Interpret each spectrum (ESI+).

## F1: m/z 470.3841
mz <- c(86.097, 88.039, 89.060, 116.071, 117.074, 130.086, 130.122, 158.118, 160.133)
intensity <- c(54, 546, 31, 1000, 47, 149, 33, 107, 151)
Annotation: Tentative composition C27H52NO5+. It comes off at 570 s.
Annotated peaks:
- 86.097 C5H12N+
- 88.039 C3H6NO2+
- 116.071 C5H10NO2+
- 130.086 C6H12NO2+
- 158.118 C8H16NO2+
- 160.133 C8H18NO2+

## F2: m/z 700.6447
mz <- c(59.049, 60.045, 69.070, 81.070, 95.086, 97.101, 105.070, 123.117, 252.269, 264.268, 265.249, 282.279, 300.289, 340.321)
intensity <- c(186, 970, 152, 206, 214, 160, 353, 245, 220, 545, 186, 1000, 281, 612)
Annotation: Ion formula C42H86NO6+; adduct and structure open. It comes off at 573 s.
Annotated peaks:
- 59.049 C3H7O+
- 60.045 C2H6NO+
- 69.070 C5H9+
- 81.070 C6H9+
- 95.086 C7H11+
- 97.101 C7H13+
- 105.070 C8H9+
- 123.117 C9H15+
- 252.269 C17H34N+
- 264.268 C18H34N+
- 282.279 C18H36NO+
- 300.289 C18H38NO2+
- 340.321 C21H42NO2+

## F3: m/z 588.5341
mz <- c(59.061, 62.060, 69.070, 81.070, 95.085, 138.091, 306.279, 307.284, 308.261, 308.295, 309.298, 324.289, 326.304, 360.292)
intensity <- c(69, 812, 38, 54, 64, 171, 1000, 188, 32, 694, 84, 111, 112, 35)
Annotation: Ion C38H70NO3+, likely [M+H]+ of C38H69NO3; structure open. It comes off at 573 s.
Annotated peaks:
- 62.060 C2H8NO+
- 81.070 C6H9+
- 95.085 C7H11+
- 138.091 C8H12NO+
- 306.279 C20H36NO+
- 308.295 C20H38NO+
- 324.289 C20H38NO2+
Candidates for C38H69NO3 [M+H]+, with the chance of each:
- CCCCCC=CCC=CCCCCCCCC(=O)NCCOC(=O)CCCCCCCC=CCCCCCCCC (in silico): 19%
- not listed: 81%

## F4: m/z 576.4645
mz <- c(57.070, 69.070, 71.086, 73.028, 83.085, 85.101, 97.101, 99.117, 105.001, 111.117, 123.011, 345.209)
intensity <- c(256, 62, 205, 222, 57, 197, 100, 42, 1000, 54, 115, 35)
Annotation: Ion C32H66NO5S+, likely [M+NH4]+ of C32H62O5S; structure open. It comes off at 580 s.
Annotated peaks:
- 57.070 C4H9+
- 69.070 C5H9+
- 71.086 C5H11+
- 73.028 C3H5O2+
- 83.085 C6H11+
- 85.101 C6H13+
- 97.101 C7H13+
- 99.117 C7H15+
- 105.001 C3H5O2S+
- 111.117 C8H15+
- 123.011 C3H7O3S+
Candidates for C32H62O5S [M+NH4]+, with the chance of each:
- CCCCCCCCCCCCCCOC(=O)CCS(=O)CCC(=O)OCCCCCCCCCCCC (in silico): 20%
- not listed: 80%

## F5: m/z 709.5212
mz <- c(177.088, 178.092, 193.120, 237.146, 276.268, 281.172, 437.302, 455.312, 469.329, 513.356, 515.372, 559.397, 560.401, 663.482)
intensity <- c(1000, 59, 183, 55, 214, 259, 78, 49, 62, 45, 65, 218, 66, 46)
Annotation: Not annotated. It comes off at 583 s.

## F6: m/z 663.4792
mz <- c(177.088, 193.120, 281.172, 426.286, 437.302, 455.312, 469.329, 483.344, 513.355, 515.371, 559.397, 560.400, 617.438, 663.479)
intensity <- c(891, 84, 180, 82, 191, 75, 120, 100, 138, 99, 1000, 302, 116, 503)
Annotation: Unassigned. It comes off at 583 s.

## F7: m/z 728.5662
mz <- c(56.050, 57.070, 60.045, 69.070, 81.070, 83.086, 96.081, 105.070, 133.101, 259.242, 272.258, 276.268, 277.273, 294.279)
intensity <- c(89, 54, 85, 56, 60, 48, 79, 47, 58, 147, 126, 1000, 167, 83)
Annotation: [M+H]+ of HexCer 35:2;O3, C41H77NO9. It comes off at 583 s.
Annotated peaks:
- 56.050 C3H6N+
- 57.070 C4H9+
- 60.045 C2H6NO+
- 69.070 C5H9+
- 81.070 C6H9+
- 83.086 C6H11+
- 96.081 C6H10N+
- 105.070 C8H9+
- 133.101 C10H13+
- 259.242 C19H31+
- 272.258 C16H34NO2+
- 276.268 C19H34N+
- 294.279 C19H36NO+

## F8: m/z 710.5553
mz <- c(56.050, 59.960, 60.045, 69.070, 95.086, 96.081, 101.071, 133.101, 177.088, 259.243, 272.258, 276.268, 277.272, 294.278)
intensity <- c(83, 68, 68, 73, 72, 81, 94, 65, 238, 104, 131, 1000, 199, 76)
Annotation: Ion formula C41H76NO8+; adduct and structure open. It comes off at 588 s.
Annotated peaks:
- 56.050 C3H6N+
- 60.045 C2H6NO+
- 69.070 C5H9+
- 95.086 C7H11+
- 96.081 C6H10N+
- 133.101 C10H13+
- 259.243 C19H31+
- 272.258 C16H34NO2+
- 276.268 C19H34N+

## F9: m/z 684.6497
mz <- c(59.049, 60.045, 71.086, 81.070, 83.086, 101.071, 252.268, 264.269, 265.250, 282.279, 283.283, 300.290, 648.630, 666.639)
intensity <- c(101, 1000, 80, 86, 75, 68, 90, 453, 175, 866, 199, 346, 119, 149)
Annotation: Ion C42H86NO5+, likely [M+H]+ of C42H85NO5; structure open. Likely class: Sphingolipids. It comes off at 593 s.
Annotated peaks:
- 59.049 C3H7O+
- 60.045 C2H6NO+
- 71.086 C5H11+
- 81.070 C6H9+
- 83.086 C6H11+
- 252.268 C17H34N+
- 264.269 C18H34N+
- 282.279 C18H36NO+
- 300.290 C18H38NO2+
- 648.630 C42H82NO3+ loss of 2 H2O
- 666.639 C42H84NO4+ loss of H2O

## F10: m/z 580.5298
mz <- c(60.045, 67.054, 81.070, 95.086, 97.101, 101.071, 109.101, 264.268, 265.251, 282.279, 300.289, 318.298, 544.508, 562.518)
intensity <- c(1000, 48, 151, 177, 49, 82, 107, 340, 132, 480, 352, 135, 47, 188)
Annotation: Ion C36H70NO4+, likely [M+H]+ of C36H69NO4; structure open. It comes off at 593 s.
Annotated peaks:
- 60.045 C2H6NO+
- 67.054 C5H7+
- 81.070 C6H9+
- 95.086 C7H11+
- 97.101 C7H13+
- 109.101 C8H13+
- 264.268 C18H34N+
- 282.279 C18H36NO+
- 300.289 C18H38NO2+
- 544.508 C36H66NO2+ loss of 2 H2O
- 562.518 C36H68NO3+ loss of H2O

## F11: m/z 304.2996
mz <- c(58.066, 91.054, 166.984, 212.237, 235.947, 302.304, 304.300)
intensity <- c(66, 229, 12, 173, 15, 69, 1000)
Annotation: Benzododecinium, CCCCCCCCCCCC[N+](C)(C)Cc1ccccc1 or a close isomer (C21H38N, [M]+). It comes off at 596 s.
Annotated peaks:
- 58.066 C3H8N+
- 91.054 C7H7+
- 212.237 C14H30N+ loss of C7H8
- 304.300 C21H38N+ (precursor)
Candidates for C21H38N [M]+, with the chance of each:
- Benzododecinium, CCCCCCCCCCCC[N+](C)(C)Cc1ccccc1: 47%
- not listed: 53%

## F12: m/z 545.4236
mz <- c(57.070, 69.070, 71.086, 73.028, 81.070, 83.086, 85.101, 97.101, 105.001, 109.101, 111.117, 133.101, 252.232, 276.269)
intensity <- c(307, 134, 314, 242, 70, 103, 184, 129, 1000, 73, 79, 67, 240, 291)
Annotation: Ion formula C31H61O5S+; adduct and structure open. It comes off at 596 s.
Annotated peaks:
- 57.070 C4H9+
- 69.070 C5H9+
- 71.086 C5H11+
- 73.028 C3H5O2+
- 81.070 C6H9+
- 83.086 C6H11+
- 85.101 C6H13+
- 97.101 C7H13+
- 105.001 C3H5O2S+
- 109.101 C8H13+
- 111.117 C8H15+
- 133.101 C10H13+

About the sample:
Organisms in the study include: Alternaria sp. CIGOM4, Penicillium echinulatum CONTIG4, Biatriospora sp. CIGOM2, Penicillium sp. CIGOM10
Acquired on: Q Exactive Plus
Material: rice culture organic extract
Dataset: CIGOM SELECTED 15 g 20210726 MASSIVE
MassIVE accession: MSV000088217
